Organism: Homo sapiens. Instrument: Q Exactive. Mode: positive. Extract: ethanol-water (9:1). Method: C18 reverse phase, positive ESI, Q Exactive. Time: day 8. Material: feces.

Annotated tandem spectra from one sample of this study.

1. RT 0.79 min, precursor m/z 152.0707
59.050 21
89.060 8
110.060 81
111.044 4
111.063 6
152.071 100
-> Likely formula C8H9NO2 ([M+H]+, ion C8H10NO2+).
Peak assignments: 152.071 C8H10NO2+ (precursor); 111.044 C6H7O2+ (C2H3N lost); 110.060 C6H8NO+ (C2H2O lost); 59.050 C3H7O+ (C5H3NO lost)
Possible structures for C8H9NO2 [M+H]+ (probability): Acetaminophen, CC(=O)Nc1ccc(O)cc1, p=49%; none of these, p=51%

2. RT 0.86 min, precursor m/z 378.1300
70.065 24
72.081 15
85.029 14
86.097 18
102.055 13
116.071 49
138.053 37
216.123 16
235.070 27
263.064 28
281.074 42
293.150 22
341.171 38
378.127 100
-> Likely formula C15H21N3O7 ([M+Na]+, ion C15H21N3NaO7+).
Peak assignments: 378.127 C15H21N3NaO7+ (precursor); 281.074 C10H14N2NaO6+ (C5H7NO lost); 263.064 C10H12N2NaO5+ (C5H9NO2 lost); 216.123 C10H18NO4+ (C5H3N2NaO3 lost); 138.053 C5H9NNaO2+; 116.071 C5H10NO2+; 102.055 C4H8NO2+; 86.097 C5H12N+; 85.029 C4H5O2+; 72.081 C4H10N+; 70.065 C4H8N+
Possible structures for C15H21N3O7 [M+Na]+ (probability): O=C(O)CCC(NC(=O)C1CCC(=O)N1)C(=O)N1CCCC1C(=O)O (in silico), p=19%; none of these, p=81%

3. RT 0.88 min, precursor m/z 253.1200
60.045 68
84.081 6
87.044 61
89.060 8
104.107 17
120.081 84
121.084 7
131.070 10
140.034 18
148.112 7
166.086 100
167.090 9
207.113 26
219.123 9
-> Formula C12H16N2O4, ion [M+H]+. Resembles Ser-phe (NC(CO)C(=O)NC(Cc1ccccc1)C(=O)O) but not peak for peak; possibly an isomer. Compound class: Carboxylic acids and derivatives.
Peak assignments: 207.113 C11H15N2O2+ (CH2O2 lost); 166.086 C9H12NO2+ (C3H5NO2 lost); 120.081 C8H10N+ (C4H7NO4 lost); 84.081 C5H10N+ (C7H7NO4 lost); 60.045 C2H6NO+ (C10H11NO3 lost)

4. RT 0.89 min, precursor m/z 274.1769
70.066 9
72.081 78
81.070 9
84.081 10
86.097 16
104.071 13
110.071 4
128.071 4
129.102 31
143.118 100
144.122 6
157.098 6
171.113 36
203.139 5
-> Likely formula C12H23N3O4 ([M+H]+, ion C12H24N3O4+).
Peak assignments: 203.139 C9H19N2O3+ (C3H5NO lost); 171.113 C8H15N2O2+ (C4H9NO2 lost); 157.098 C7H13N2O2+ (C5H11NO2 lost); 143.118 C7H15N2O+ (C5H9NO3 lost); 129.102 C6H13N2O+ (C6H11NO3 lost); 128.071 C6H10NO2+ (C6H14N2O2 lost); 110.071 C5H8N3+ (C7H16O4 lost); 104.071 C4H10NO2+ (C8H14N2O2 lost); 86.097 C5H12N+ (C7H12N2O4 lost); 84.081 C5H10N+ (C7H14N2O4 lost); 81.070 C6H9+ (C6H15N3O4 lost); 72.081 C4H10N+; 70.066 C4H8N+

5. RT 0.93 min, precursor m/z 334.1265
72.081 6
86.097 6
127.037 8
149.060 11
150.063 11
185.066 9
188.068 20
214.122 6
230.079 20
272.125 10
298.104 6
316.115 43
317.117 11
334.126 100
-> Likely formula C15H21NO6 ([M+Na]+, ion C15H21NNaO6+).
Peak assignments: 334.126 C15H21NNaO6+ (precursor); 316.115 C15H19NNaO5+ (H2O lost); 272.125 C14H19NNaO3+ (CH2O3 lost); 230.079 C11H13NNaO3+ (C4H8O3 lost); 214.122 C14H16NO+ (CH5NaO5 lost); 188.068 C9H11NNaO2+ (C6H10O4 lost); 149.060 C9H9O2+ (C6H12NNaO4 lost); 127.037 C4H8NaO3+; 86.097 C5H12N+; 72.081 C4H10N+

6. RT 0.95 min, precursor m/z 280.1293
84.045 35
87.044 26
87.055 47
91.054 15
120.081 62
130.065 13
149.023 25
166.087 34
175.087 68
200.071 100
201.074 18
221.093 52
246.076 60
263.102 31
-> Tentative: asparaginyl-phenylalanine (C13H17N3O4, [M+H]+), NC(=O)CC(N)C(=O)NC(Cc1ccccc1)C(=O)O, or a close isomer. Compound class: Organic acids and derivatives > Carboxylic acids and derivatives.
Peak assignments: 263.102 C13H15N2O4+ (NH3 lost); 221.093 C11H13N2O3+ (C2H5NO lost); 200.071 C12H10NO2+ (CH8N2O2 lost); 175.087 C10H11N2O+ (C3H7NO3 lost); 166.087 C9H12NO2+ (C4H6N2O2 lost); 149.023 C8H5O3+ (C5H13N3O lost); 130.065 C9H8N+ (C4H10N2O4 lost); 120.081 C8H10N+ (C5H8N2O4 lost); 91.054 C7H7+ (C6H11N3O4 lost); 87.055 C3H7N2O+ (C10H11NO3 lost)

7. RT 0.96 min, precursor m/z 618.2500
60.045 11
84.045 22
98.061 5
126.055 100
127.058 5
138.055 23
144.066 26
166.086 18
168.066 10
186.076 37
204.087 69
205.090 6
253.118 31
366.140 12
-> Likely formula C26H39N3O14 ([M+H]+, ion C26H40N3O14+). Class: Carboxylic acids and derivatives.
Peak assignments: 366.140 C14H24NO10+; 253.118 C12H17N2O4+; 204.087 C8H14NO5+; 186.076 C8H12NO4+; 168.066 C8H10NO3+; 166.086 C9H12NO2+; 144.066 C6H10NO3+; 138.055 C7H8NO2+; 126.055 C6H8NO2+; 98.061 C5H8NO+; 84.045 C4H6NO+; 60.045 C2H6NO+

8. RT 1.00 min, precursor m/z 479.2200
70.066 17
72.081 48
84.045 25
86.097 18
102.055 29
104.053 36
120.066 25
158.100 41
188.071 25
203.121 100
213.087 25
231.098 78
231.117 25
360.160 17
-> Likely formula C19H34N4O8S ([M+H]+, ion C19H35N4O8S+). Class: Carboxylic acids and derivatives.
Peak assignments: 360.160 C15H26N3O5S+ (C4H9NO3 lost); 231.098 C9H15N2O5+; 213.087 C9H13N2O4+; 203.121 C9H19N2OS+; 188.071 C11H10NO2+; 158.100 C8H16NS+; 120.066 C4H10NO3+; 104.053 C4H10NS+; 102.055 C4H8NO2+; 86.097 C5H12N+; 84.045 C4H6NO+; 72.081 C4H10N+; 70.066 C4H8N+
Possible structures for C19H34N4O8S [M+H]+ (probability): CSCCC(N)C(=O)NC(C(=O)NC(CCC(=O)O)C(=O)NC(C(=O)O)C(C)O)C(C)C (in silico), p=18%; none of these, p=82%

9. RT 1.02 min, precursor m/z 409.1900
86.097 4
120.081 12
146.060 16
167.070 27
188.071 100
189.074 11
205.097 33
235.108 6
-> The ion is C22H25N4O4+.
Peak assignments: 235.108 C12H15N2O3+ (C10H10N2O lost); 205.097 C11H13N2O2+; 188.071 C11H10NO2+; 167.070 C9H11O3+; 146.060 C9H8NO+; 120.081 C8H10N+; 86.097 C5H12N+
Possible structures (probability): Tryptophan, NC(Cc1c[nH]c2ccccc12)C(=O)O as [2M+H]+, p=30%; NCC(=O)NC(Cc1ccccc1)C(=O)NC(Cc1c[nH]c2ccccc12)C(=O)O as [M+H]+, p=8%; none of these, p=62%

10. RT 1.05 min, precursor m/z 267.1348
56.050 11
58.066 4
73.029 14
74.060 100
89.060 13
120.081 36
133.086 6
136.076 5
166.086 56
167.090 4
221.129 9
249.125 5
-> Level 2: H-Thr-Phe-OH | C13H18N2O4 | [M+H]+ | CC(O)C(N)C(=O)NC(Cc1ccccc1)C(=O)O. (Organic acids and derivatives > Carboxylic acids and derivatives).
Peak assignments: 249.125 C13H17N2O3+ (H2O lost); 221.129 C12H17N2O2+ (CH2O2 lost); 166.086 C9H12NO2+ (*NC(Cc1ccccc1)C(=O)O); 136.076 C8H10NO+ (C5H9NO3 lost); 120.081 C8H10N+ phenylalanine immonium; 74.060 C3H8NO+ (C10H11NO3 lost); 73.029 C3H5O2+ (C10H14N2O2 lost); 58.066 C3H8N+; 56.050 C3H6N+

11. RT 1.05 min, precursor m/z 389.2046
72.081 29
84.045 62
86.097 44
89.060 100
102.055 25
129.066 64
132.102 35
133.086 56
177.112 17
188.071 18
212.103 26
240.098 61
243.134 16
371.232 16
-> Likely formula C16H28N4O7 ([M+H]+, ion C16H29N4O7+).
Peak assignments: 243.134 C11H19N2O4+ (C5H10N2O3 lost); 240.098 C10H14N3O4+ (C6H15NO3 lost); 212.103 C9H14N3O3+ (C7H15NO4 lost); 188.071 C11H10NO2+; 133.086 C6H13O3+; 132.102 C6H14NO2+; 129.066 C5H9N2O2+; 102.055 C4H8NO2+; 89.060 C4H9O2+; 86.097 C5H12N+; 84.045 C4H6NO+; 72.081 C4H10N+

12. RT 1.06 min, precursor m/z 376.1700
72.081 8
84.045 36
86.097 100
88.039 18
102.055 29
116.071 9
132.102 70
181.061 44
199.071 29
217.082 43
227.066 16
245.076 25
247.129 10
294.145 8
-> Likely formula C15H25N3O8 ([M+H]+, ion C15H26N3O8+). Class: Polypeptides.
Peak assignments: 294.145 C14H20N3O4+ (CH6O4 lost); 247.129 C10H19N2O5+ (C5H7NO3 lost); 245.076 C9H13N2O6+ (C6H13NO2 lost); 227.066 C9H11N2O5+ (C6H15NO3 lost); 217.082 C8H13N2O5+ (C7H13NO3 lost); 199.071 C8H11N2O4+ (C7H15NO4 lost); 181.061 C8H9N2O3+ (C7H17NO5 lost); 132.102 C6H14NO2+; 116.071 C5H10NO2+; 102.055 C4H8NO2+; 88.039 C3H6NO2+; 86.097 C5H12N+; 84.045 C4H6NO+; 72.081 C4H10N+
Possible structures for C15H25N3O8 [M+H]+ (probability): Asp-Glu-Leu, CC(C)CC(NC(=O)C(CCC(=O)O)NC(=O)C(N)CC(=O)O)C(=O)O, p=10%; Asp-Glu-Ile, CCC(C)C(NC(=O)C(CCC(=O)O)NC(=O)C(N)CC(=O)O)C(=O)O, p=7%; Glu-Asp-Ile, CCC(C)C(NC(=O)C(CC(=O)O)NC(=O)C(N)CCC(=O)O)C(=O)O, p=4%; none of these, p=79%

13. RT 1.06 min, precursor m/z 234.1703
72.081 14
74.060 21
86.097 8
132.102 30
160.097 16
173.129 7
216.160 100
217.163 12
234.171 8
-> Likely formula C11H23NO4 ([M+H]+, ion C11H24NO4+).
Peak assignments: 234.171 C11H24NO4+ (precursor); 216.160 C11H22NO3+ (H2O lost); 160.097 C7H14NO3+ (C4H10O lost); 132.102 C6H14NO2+ (C5H10O2 lost); 86.097 C5H12N+ (C6H12O4 lost); 74.060 C3H8NO+ (C8H16O3 lost); 72.081 C4H10N+ (C7H14O4 lost)

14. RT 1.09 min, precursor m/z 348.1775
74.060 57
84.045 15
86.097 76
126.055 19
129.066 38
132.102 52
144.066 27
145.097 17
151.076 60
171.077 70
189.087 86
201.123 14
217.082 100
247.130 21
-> Likely formula C14H25N3O7 ([M+H]+, ion C14H26N3O7+).
Peak assignments: 247.130 C10H19N2O5+ (C4H7NO2 lost); 217.082 C8H13N2O5+ (C6H13NO2 lost); 201.123 C9H17N2O3+ (C5H9NO4 lost); 189.087 C7H13N2O4+ (C7H13NO3 lost); 171.077 C7H11N2O3+ (C7H15NO4 lost); 151.076 C9H11O2+ (C5H15N3O5 lost); 145.097 C6H13N2O2+; 144.066 C6H10NO3+; 132.102 C6H14NO2+; 129.066 C5H9N2O2+; 126.055 C6H8NO2+; 86.097 C5H12N+; 84.045 C4H6NO+; 74.060 C3H8NO+

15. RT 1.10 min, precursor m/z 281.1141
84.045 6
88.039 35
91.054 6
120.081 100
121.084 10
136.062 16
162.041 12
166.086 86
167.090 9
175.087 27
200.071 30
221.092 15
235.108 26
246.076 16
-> Putatively Asp-Phe (C13H16N2O5, [M+H]+): NC(CC(=O)O)C(O)=NC(Cc1ccccc1)C(=O)O. Compound class: Organic acids and derivatives / Carboxylic acids and derivatives.
Peak assignments: 246.076 C13H12NO4+ (H2O + NH3 lost); 235.108 C12H15N2O3+ (CH2O2 lost); 221.092 C11H13N2O3+ (*C(N)C(O)=NC(Cc1ccccc1)C(=O)O); 200.071 C12H10NO2+ (CH7NO3 lost); 175.087 C10H11N2O+ (C3H6O4 lost); 166.086 C9H12NO2+ (C4H5NO3 lost); 120.081 C8H10N+ phenylalanine immonium; 91.054 C7H7+ benzyl/tropylium; 88.039 C3H6NO2+ (C10H11NO3 lost)

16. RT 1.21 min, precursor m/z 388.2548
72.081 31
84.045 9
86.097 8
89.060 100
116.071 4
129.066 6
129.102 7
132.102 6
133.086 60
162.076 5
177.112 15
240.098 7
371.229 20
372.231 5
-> The ion is C16H38NO9+. Class: Organooxygen compounds.
Peak assignments: 371.229 C16H35O9+ (NH3 lost); 177.112 C8H17O4+; 162.076 C6H12NO4+; 133.086 C6H13O3+; 89.060 C4H9O2+

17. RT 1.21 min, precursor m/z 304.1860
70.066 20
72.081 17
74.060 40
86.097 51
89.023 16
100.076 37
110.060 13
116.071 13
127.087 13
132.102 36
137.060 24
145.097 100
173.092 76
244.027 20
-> Likely formula C13H25N3O5 ([M+H]+, ion C13H26N3O5+). Class: Polypeptides.
Peak assignments: 173.092 C7H13N2O3+ (C6H13NO2 lost); 145.097 C6H13N2O2+ (C7H13NO3 lost); 137.060 C8H9O2+ (C5H17N3O3 lost); 132.102 C6H14NO2+ (C7H12N2O3 lost); 127.087 C6H11N2O+ (C7H15NO4 lost); 116.071 C5H10NO2+ (C8H16N2O3 lost); 110.060 C6H8NO+ (C7H18N2O4 lost); 100.076 C5H10NO+; 89.023 C3H5O3+; 86.097 C5H12N+; 74.060 C3H8NO+; 72.081 C4H10N+; 70.066 C4H8N+
Possible structures for C13H25N3O5 [M+H]+ (probability): Ala-Thr-Leu, CC(C)CC(NC(=O)C(NC(=O)C(C)N)C(C)O)C(=O)O, p=10%; Thr-Ala-Leu, CC(C)CC(NC(=O)C(C)NC(=O)C(N)C(C)O)C(=O)O, p=6%; Ala-Thr-Ile, CCC(C)C(NC(=O)C(NC(=O)C(C)N)C(C)O)C(=O)O, p=4%; none of these, p=80%

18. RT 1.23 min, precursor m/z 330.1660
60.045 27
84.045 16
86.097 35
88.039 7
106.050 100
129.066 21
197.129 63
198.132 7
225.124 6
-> The ion is C14H24N3O6+. Class: Carboxylic acids and derivatives.
Peak assignments: 225.124 C11H17N2O3+ (C3H7NO3 lost); 197.129 C10H17N2O2+ (C4H7NO4 lost); 129.066 C5H9N2O2+; 106.050 C3H8NO3+; 88.039 C3H6NO2+; 86.097 C5H12N+; 84.045 C4H6NO+; 60.045 C2H6NO+
Possible structures (probability): Glu-Leu-Ser, CC(C)CC(NC(=O)C(N)CCC(=O)O)C(=O)NC(CO)C(=O)O as [M+H-H2O]+, p=12%; CC(C)CC(NC(=O)C1CCC(=O)N1)C(=O)NC(CO)C(=O)O as [M+H]+ (in silico), p=7%; Glu-Ile-Ser, CCC(C)C(NC(=O)C(N)CCC(=O)O)C(=O)NC(CO)C(=O)O as [M+H-H2O]+, p=4%; none of these, p=77%

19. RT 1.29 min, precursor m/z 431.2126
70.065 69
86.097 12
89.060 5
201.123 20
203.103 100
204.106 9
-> Likely formula C18H30N4O8 ([M+H]+, ion C18H31N4O8+). Class: Polypeptides.
Peak assignments: 203.103 C8H15N2O4+; 201.123 C9H17N2O3+; 89.060 C4H9O2+; 86.097 C5H12N+; 70.065 C4H8N+
Possible structures for C18H30N4O8 [M+H]+ (probability): CCC(C)C(NC(=O)C(N)CC(=O)O)C(=O)N1CCCC1C(=O)NC(CO)C(=O)O (in silico), p=11%; CC(C)CC(NC(=O)C(N)CC(=O)O)C(=O)N1CCCC1C(=O)NC(CO)C(=O)O (in silico), p=6%; none of these, p=83%

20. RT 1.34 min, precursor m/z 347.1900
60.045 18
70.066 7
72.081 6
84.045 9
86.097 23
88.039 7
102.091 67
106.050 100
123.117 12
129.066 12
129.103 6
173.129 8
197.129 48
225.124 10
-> Likely formula C14H23N3O6 ([M+NH4]+, ion C14H27N4O6+).
Peak assignments: 225.124 C11H17N2O3+ (C3H10N2O3 lost); 197.129 C10H17N2O2+ (C4H10N2O4 lost); 173.129 C8H17N2O2+ (C6H10N2O4 lost); 129.103 C6H13N2O+; 129.066 C5H9N2O2+; 123.117 C9H15+; 106.050 C3H8NO3+; 102.091 C5H12NO+; 88.039 C3H6NO2+; 86.097 C5H12N+; 84.045 C4H6NO+; 72.081 C4H10N+; 70.066 C4H8N+; 60.045 C2H6NO+
Possible structures (probability): Gln-Ile-Ser, CCC(C)C(NC(=O)C(N)CCC(N)=O)C(=O)NC(CO)C(=O)O as [M+H]+, p=5%; Gln-Leu-Ser, CC(C)CC(NC(=O)C(N)CCC(N)=O)C(=O)NC(CO)C(=O)O as [M+H]+, p=5%; CC(C)CC(NC(=O)C1CCC(=O)N1)C(=O)NC(CO)C(=O)O as [M+NH4]+ (in silico), p=4%; none of these, p=86%

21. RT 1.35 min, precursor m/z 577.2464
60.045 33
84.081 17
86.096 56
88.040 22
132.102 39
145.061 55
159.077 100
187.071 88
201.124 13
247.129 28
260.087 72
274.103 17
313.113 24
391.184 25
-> Likely formula C22H36N6O12 ([M+H]+, ion C22H37N6O12+). Class: Carboxylic acids and derivatives.
Peak assignments: 274.103 C10H16N3O6+; 260.087 C9H14N3O6+; 201.124 C9H17N2O3+; 187.071 C7H11N2O4+; 159.077 C6H11N2O3+; 145.061 C5H9N2O3+; 132.102 C6H14NO2+; 88.040 C3H6NO2+; 86.096 C5H12N+; 84.081 C5H10N+; 60.045 C2H6NO+

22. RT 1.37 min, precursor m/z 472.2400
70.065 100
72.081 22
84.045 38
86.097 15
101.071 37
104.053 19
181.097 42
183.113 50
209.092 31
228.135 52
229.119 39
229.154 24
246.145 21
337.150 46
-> Likely formula C20H33N5O8 ([M+H]+, ion C20H34N5O8+).
Peak assignments: 337.150 C15H21N4O5+ (C5H13NO3 lost); 246.145 C10H20N3O4+; 229.154 C11H21N2O3+; 229.119 C10H17N2O4+; 228.135 C10H18N3O3+; 209.092 C10H13N2O3+; 183.113 C9H15N2O2+; 181.097 C9H13N2O2+; 101.071 C4H9N2O+; 86.097 C5H12N+; 84.045 C4H6NO+; 72.081 C4H10N+; 70.065 C4H8N+
Possible structures for C20H33N5O8 [M+H]+ (probability): CC(C)C(NC(=O)C(CCC(N)=O)NC(=O)C1CCCN1C(=O)C(N)CCC(=O)O)C(=O)O (in silico), p=17%; none of these, p=83%

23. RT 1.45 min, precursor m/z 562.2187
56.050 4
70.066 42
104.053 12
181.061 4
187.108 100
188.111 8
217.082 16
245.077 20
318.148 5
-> Likely formula C22H35N5O10S ([M+H]+, ion C22H36N5O10S+). Class: Polypeptides.
Peak assignments: 245.077 C9H13N2O6+; 217.082 C8H13N2O5+; 187.108 C8H15N2O3+; 181.061 C8H9N2O3+; 104.053 C4H10NS+; 70.066 C4H8N+; 56.050 C3H6N+
Possible structures for C22H35N5O10S [M+H]+ (probability): CSCCC(NC(=O)C(CCC(=O)O)NC(=O)C(N)CC(=O)O)C(=O)N1CCCC1C(=O)NC(C)C(=O)O (in silico), p=16%; none of these, p=84%

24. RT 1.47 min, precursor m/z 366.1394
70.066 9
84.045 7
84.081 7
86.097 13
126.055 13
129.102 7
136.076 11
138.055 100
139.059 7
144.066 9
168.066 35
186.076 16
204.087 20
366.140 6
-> [M+H-H2O]+ of C14H25NO11: Gal.beta.1-4GlcNAc, CC(=O)NC1C(O)OC(CO)C(OC2OC(CO)C(O)C(O)C2O)C1O, or an isomer much like it. Class: Organooxygen compounds.
Peak assignments: 366.140 C14H24NO10+ (precursor); 204.087 C8H14NO5+ (C6H10O5 lost); 186.076 C8H12NO4+ (C6H12O6 lost); 168.066 C8H10NO3+ (C6H14O7 lost); 144.066 C6H10NO3+; 138.055 C7H8NO2+; 136.076 C8H10NO+; 126.055 C6H8NO2+; 86.097 C5H12N+; 84.081 C5H10N+; 84.045 C4H6NO+; 70.066 C4H8N+
Possible structures for C14H25NO11 [M+H-H2O]+ (probability): Gal.beta.1-4GlcNAc, CC(=O)NC1C(O)OC(CO)C(OC2OC(CO)C(O)C(O)C2O)C1O, p=31%; Glycan Lacto-N-biose, CC(=O)NC1C(O)OC(CO)C(O)C1OC1OC(CO)C(O)C(O)C1O, p=6%; none of these, p=63%

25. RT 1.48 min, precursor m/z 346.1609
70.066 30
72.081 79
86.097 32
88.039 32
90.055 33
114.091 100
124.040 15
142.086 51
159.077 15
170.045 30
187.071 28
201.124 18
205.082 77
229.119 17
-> Likely formula C14H23N3O7 ([M+H]+, ion C14H24N3O7+). Class: Polypeptides.
Peak assignments: 229.119 C10H17N2O4+ (C4H7NO3 lost); 205.082 C7H13N2O5+ (C7H11NO2 lost); 201.124 C9H17N2O3+ (C5H7NO4 lost); 187.071 C7H11N2O4+ (C7H13NO3 lost); 170.045 C7H8NO4+ (C7H16N2O3 lost); 159.077 C6H11N2O3+ (C8H13NO4 lost); 142.086 C7H12NO2+; 124.040 C6H6NO2+; 114.091 C6H12NO+; 90.055 C3H8NO2+; 88.039 C3H6NO2+; 86.097 C5H12N+; 72.081 C4H10N+; 70.066 C4H8N+
Possible structures for C14H23N3O7 [M+H]+ (probability): CC(=O)NC(C(=O)NC(CC(=O)O)C(=O)NC(C)C(=O)O)C(C)C (in silico), p=22%; CC(=O)NC(C(=O)NC(C)C(=O)NC(CC(=O)O)C(=O)O)C(C)C, p=3%; none of these, p=75%

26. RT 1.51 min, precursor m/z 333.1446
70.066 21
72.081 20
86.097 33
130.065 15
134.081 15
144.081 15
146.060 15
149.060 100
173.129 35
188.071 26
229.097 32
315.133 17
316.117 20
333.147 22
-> Ion formula probably C17H21N2O5+.
Peak assignments: 333.147 C17H21N2O5+ (precursor); 316.117 C17H18NO5+ (NH3 lost); 315.133 C17H19N2O4+ (H2O lost); 229.097 C13H13N2O2+ (C4H8O3 lost); 188.071 C11H10NO2+ (C6H11NO3 lost); 149.060 C9H9O2+ (C8H12N2O3 lost); 146.060 C9H8NO+ (C8H13NO4 lost); 144.081 C10H10N+ (C7H11NO5 lost); 134.081 C5H12NO3+ (C12H9NO2 lost); 130.065 C9H8N+; 86.097 C5H12N+; 72.081 C4H10N+; 70.066 C4H8N+

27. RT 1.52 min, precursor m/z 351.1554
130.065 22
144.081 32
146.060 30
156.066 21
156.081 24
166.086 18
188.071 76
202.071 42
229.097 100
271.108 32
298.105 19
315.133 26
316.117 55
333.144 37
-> Likely formula C17H22N2O6 ([M+H]+, ion C17H23N2O6+).
Peak assignments: 333.144 C17H21N2O5+ (H2O lost); 316.117 C17H18NO5+ (H2O + NH3 lost); 315.133 C17H19N2O4+ (2 H2O lost); 271.108 C15H15N2O3+ (C2H8O3 lost); 229.097 C13H13N2O2+ (C4H10O4 lost); 202.071 C8H12NO5+ (C9H11NO lost); 188.071 C11H10NO2+ (C6H13NO4 lost); 166.086 C9H12NO2+ (C8H11NO4 lost); 156.081 C11H10N+ (C6H13NO6 lost); 156.066 C7H10NO3+ (C10H13NO3 lost); 146.060 C9H8NO+; 144.081 C10H10N+; 130.065 C9H8N+

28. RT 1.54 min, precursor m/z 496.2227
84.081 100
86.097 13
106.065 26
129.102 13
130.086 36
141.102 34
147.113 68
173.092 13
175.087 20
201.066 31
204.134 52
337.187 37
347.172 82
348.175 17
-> Likely formula C22H33N5O6S ([M+H]+, ion C22H34N5O6S+).
Peak assignments: 347.172 C17H23N4O4+ (C5H11NO2S lost); 337.187 C16H25N4O4+ (C6H9NO2S lost); 204.134 C8H18N3O3+; 175.087 C10H11N2O+; 173.092 C7H13N2O3+; 147.113 C6H15N2O2+; 141.102 C7H13N2O+; 130.086 C6H12NO2+; 129.102 C6H13N2O+; 106.065 C7H8N+; 86.097 C5H12N+; 84.081 C5H10N+
Possible structures for C22H33N5O6S [M+H]+ (probability): CC1(C)SC(C(NC(=O)C(N)c2ccccc2)C(=O)NCCCCC(N)C(=O)O)NC1C(=O)O (in silico), p=22%; none of these, p=78%

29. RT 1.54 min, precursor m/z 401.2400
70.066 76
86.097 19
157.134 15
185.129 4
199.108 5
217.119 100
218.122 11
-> Likely formula C18H32N4O6 ([M+H]+, ion C18H33N4O6+). Class: Polypeptides.
Peak assignments: 217.119 C9H17N2O4+ (C9H16N2O2 lost); 199.108 C9H15N2O3+; 185.129 C9H17N2O2+; 157.134 C8H17N2O+; 86.097 C5H12N+; 70.066 C4H8N+

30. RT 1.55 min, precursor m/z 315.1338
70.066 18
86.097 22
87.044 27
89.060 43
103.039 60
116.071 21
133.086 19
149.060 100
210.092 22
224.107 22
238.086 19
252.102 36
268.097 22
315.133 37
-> The ion is C17H19N2O4+.
Peak assignments: 315.133 C17H19N2O4+ (precursor); 268.097 C16H14NO3+ (CH5NO lost); 252.102 C16H14NO2+ (CH5NO2 lost); 238.086 C15H12NO2+ (C2H7NO2 lost); 224.107 C15H14NO+ (C2H5NO3 lost); 210.092 C14H12NO+ (C3H7NO3 lost); 149.060 C9H9O2+ (C8H10N2O2 lost); 116.071 C5H10NO2+ (C12H9NO2 lost); 103.039 C4H7O3+; 87.044 C4H7O2+; 86.097 C5H12N+; 70.066 C4H8N+

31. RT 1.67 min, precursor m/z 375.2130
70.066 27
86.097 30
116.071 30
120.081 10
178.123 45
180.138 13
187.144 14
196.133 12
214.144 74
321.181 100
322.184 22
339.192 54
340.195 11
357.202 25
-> Likely formula C17H30N2O7 ([M+H]+, ion C17H31N2O7+). Class: Carboxylic acids and derivatives.
Peak assignments: 357.202 C17H29N2O6+ (H2O lost); 339.192 C17H27N2O5+ (2 H2O lost); 321.181 C17H25N2O4+ (3 H2O lost); 214.144 C11H20NO3+ (C6H11NO4 lost); 196.133 C11H18NO2+ (C6H13NO5 lost); 187.144 C9H19N2O2+ (C8H12O5 lost); 180.138 C11H18NO+ (C6H13NO6 lost); 178.123 C11H16NO+ (C6H15NO6 lost); 120.081 C8H10N+; 116.071 C5H10NO2+; 86.097 C5H12N+; 70.066 C4H8N+

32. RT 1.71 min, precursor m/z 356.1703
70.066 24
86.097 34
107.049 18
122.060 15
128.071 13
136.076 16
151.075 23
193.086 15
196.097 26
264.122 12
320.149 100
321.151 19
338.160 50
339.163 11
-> Likely formula C17H25NO7 ([M+H]+, ion C17H26NO7+).
Peak assignments: 338.160 C17H24NO6+ (H2O lost); 320.149 C17H22NO5+ (2 H2O lost); 264.122 C14H18NO4+ (C3H8O3 lost); 196.097 C10H14NO3+ (C7H12O4 lost); 193.086 C11H13O3+ (C6H13NO4 lost); 151.075 C9H11O2+; 136.076 C8H10NO+; 128.071 C6H10NO2+; 122.060 C7H8NO+; 107.049 C7H7O+; 86.097 C5H12N+; 70.066 C4H8N+

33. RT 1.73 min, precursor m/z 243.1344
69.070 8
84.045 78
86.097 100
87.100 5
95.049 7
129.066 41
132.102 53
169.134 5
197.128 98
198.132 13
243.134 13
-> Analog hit: Pyroglutamylvaline | CC(C)C(NC(=O)C1CCC(=O)N1)C(=O)O | [M+H]+ | delta +14.0157 | +CH2. Ion C11H19N2O4+, neutral C11H18N2O4. Most simply one more CH2 (methylated form or homolog), position undetermined. The formula is firmer than the structure.
Peak assignments: 243.134 C11H19N2O4+ (precursor); 197.128 C10H17N2O2+ (CH2O2 lost); 169.134 C9H17N2O+ (C2H2O3 lost); 132.102 C6H14NO2+ (C5H5NO2 lost); 129.066 C5H9N2O2+ (C6H10O2 lost); 86.097 C5H12N+ (C6H7NO4 lost); 84.045 C4H6NO+ (C7H13NO3 lost); 69.070 C5H9+ (C6H10N2O4 lost)
